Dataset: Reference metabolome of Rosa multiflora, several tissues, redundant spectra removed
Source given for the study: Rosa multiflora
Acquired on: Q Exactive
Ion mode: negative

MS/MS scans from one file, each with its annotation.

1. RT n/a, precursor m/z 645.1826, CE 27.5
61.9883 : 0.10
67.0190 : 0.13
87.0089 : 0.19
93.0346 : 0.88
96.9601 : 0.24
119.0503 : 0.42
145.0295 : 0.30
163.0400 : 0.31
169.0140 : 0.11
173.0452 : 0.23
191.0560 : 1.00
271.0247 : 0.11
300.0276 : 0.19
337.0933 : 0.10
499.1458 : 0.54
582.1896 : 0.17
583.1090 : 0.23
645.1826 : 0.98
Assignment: Ion C31H33O15-, likely [M-H]- of C31H34O15; structure open. Class: Organooxygen compounds.
Peak assignments: m/z 67.0190 C4H3O-; m/z 87.0089 C3H3O3-; m/z 93.0346 C6H5O-; m/z 119.0503 C8H7O-; m/z 145.0295 C9H5O2-; m/z 163.0400 C9H7O3-; m/z 169.0140 C7H5O5-; m/z 173.0452 C7H9O5-; m/z 191.0560 C7H11O6-; m/z 300.0276 C15H8O7-•; m/z 337.0933 C16H17O8-; m/z 499.1458 C22H27O13-; m/z 583.1090 C28H23O14- (C3H10O lost); m/z 645.1826 C31H33O15- precursor

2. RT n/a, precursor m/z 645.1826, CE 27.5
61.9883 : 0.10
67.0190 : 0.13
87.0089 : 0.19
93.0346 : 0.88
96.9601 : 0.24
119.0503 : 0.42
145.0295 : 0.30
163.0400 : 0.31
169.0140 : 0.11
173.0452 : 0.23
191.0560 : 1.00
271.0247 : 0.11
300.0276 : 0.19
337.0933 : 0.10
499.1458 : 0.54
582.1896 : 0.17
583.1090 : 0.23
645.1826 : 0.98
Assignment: Ion C31H33O15-, likely [M-H]- of C31H34O15; structure open. Class: Organooxygen compounds.
Peak assignments: m/z 67.0190 C4H3O-; m/z 87.0089 C3H3O3-; m/z 93.0346 C6H5O-; m/z 119.0503 C8H7O-; m/z 145.0295 C9H5O2-; m/z 163.0400 C9H7O3-; m/z 169.0140 C7H5O5-; m/z 173.0452 C7H9O5-; m/z 191.0560 C7H11O6-; m/z 300.0276 C15H8O7-•; m/z 337.0933 C16H17O8-; m/z 499.1458 C22H27O13-; m/z 583.1090 C28H23O14- (C3H10O lost); m/z 645.1826 C31H33O15- precursor

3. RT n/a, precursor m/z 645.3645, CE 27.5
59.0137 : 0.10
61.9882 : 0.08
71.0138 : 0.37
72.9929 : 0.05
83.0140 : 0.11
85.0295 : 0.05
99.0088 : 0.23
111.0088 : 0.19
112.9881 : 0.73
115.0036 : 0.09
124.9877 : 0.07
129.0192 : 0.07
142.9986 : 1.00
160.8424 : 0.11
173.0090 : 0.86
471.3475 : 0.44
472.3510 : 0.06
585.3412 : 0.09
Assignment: Ion formula C36H53O10-; adduct and structure open. Class: Prenol lipids.
Peak assignments: m/z 59.0137 C2H3O2-; m/z 71.0138 C3H3O2-; m/z 72.9929 C2HO3-; m/z 83.0140 C4H3O2-; m/z 85.0295 C4H5O2-; m/z 99.0088 C4H3O3-; m/z 111.0088 C5H3O3-; m/z 112.9881 C4HO4-; m/z 115.0036 C4H3O4-; m/z 129.0192 C5H5O4-; m/z 142.9986 C5H3O5-; m/z 173.0090 C6H5O6-; m/z 471.3475 C30H47O4-

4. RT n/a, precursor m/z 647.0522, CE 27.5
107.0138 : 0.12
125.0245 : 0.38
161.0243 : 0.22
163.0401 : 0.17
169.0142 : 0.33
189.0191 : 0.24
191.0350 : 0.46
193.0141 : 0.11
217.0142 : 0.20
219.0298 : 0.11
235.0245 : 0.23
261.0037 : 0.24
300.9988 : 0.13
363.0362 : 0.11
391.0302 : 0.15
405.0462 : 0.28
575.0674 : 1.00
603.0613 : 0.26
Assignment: Ion formula C27H19O19-; adduct and structure open.
Peak assignments: m/z 125.0245 C6H5O3-; m/z 161.0243 C9H5O3-; m/z 163.0401 C9H7O3-; m/z 169.0142 C7H5O5-; m/z 191.0350 C10H7O4-; m/z 193.0141 C9H5O5-; m/z 219.0298 C11H7O5-; m/z 235.0245 C11H7O6-; m/z 363.0362 C16H11O10-; m/z 391.0302 C17H11O11-; m/z 405.0462 C18H13O11-; m/z 575.0674 C25H19O16- (C2O3 lost)

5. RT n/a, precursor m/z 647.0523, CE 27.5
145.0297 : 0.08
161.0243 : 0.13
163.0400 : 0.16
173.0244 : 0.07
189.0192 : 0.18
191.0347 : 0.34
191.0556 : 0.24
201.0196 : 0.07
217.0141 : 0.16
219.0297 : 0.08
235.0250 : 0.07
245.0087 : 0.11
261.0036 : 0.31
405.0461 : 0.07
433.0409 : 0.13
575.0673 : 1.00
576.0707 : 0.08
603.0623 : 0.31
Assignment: Ion formula C27H19O19-; adduct and structure open.
Peak assignments: m/z 145.0297 C9H5O2-; m/z 161.0243 C9H5O3-; m/z 163.0400 C9H7O3-; m/z 191.0347 C10H7O4-; m/z 219.0297 C11H7O5-; m/z 235.0250 C11H7O6-; m/z 405.0461 C18H13O11-; m/z 433.0409 C19H13O12-; m/z 575.0673 C25H19O16- (C2O3 lost); m/z 603.0623 C26H19O17- (CO2 lost)

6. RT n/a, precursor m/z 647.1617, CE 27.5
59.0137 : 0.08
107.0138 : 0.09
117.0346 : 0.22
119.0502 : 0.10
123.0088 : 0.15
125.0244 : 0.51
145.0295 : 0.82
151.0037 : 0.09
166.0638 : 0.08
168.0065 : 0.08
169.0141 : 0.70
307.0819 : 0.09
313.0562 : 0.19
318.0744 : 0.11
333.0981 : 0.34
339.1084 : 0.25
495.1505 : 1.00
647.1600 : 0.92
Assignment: Ion C30H31O16-, likely [M-H]- of C30H32O16; structure open.
Peak assignments: m/z 59.0137 C2H3O2-; m/z 117.0346 C8H5O-; m/z 119.0502 C8H7O-; m/z 125.0244 C6H5O3-; m/z 145.0295 C9H5O2-; m/z 169.0141 C7H5O5-; m/z 307.0819 C15H15O7-; m/z 313.0562 C13H13O9-; m/z 318.0744 C16H14O7-•; m/z 333.0981 C17H17O7-; m/z 339.1084 C16H19O8-; m/z 495.1505 C23H27O12-; m/z 647.1600 C30H31O16- precursor

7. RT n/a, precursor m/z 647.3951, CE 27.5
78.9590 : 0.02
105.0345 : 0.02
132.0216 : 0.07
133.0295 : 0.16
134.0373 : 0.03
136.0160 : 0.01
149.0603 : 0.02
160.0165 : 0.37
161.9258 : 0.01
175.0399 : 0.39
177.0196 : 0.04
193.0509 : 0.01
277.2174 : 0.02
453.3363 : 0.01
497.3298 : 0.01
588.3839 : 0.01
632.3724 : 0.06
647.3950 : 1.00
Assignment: Ion C40H55O7-, likely [M-H]- of C40H56O7; structure open. Class: Prenol lipids.
Structure candidates for C40H56O7 [M-H]-, most likely first: Eucalyptolic acid, COc1cc(C=CC(=O)OC2C(O)CC3(C)C(CCC4(C)C3CC=C3C5CC(C)(C)CCC5(C(=O)O)CCC34C)C2(C)C)ccc1O: 0.07; COc1ccc(C=CC(=O)OC2C(O)CC3(C)C(CCC4(C)C3CC=C3C5C(C)C(C)CCC5(C(=O)O)CCC34C)C2(C)C)cc1O: 0.03; none of these: 0.90
Peak assignments: m/z 105.0345 C7H5O-; m/z 133.0295 C8H5O2-; m/z 149.0603 C9H9O2-; m/z 175.0399 C10H7O3-; m/z 177.0196 C9H5O4-; m/z 277.2174 C18H29O2-; m/z 632.3724 C39H52O7-•; m/z 647.3950 C40H55O7- precursor

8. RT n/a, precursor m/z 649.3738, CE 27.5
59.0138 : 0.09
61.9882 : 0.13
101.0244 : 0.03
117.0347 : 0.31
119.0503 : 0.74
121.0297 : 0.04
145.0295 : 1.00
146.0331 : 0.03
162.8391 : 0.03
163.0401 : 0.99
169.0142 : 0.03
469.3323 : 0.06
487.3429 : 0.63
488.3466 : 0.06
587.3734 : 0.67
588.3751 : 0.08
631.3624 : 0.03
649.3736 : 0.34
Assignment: Ion formula C39H53O8-; adduct and structure open.
Peak assignments: m/z 59.0138 C2H3O2-; m/z 117.0347 C8H5O-; m/z 119.0503 C8H7O-; m/z 145.0295 C9H5O2-; m/z 163.0401 C9H7O3-; m/z 469.3323 C30H45O4-; m/z 487.3429 C30H47O5-; m/z 587.3734 C38H51O5- (CH2O3 lost); m/z 649.3736 C39H53O8- precursor
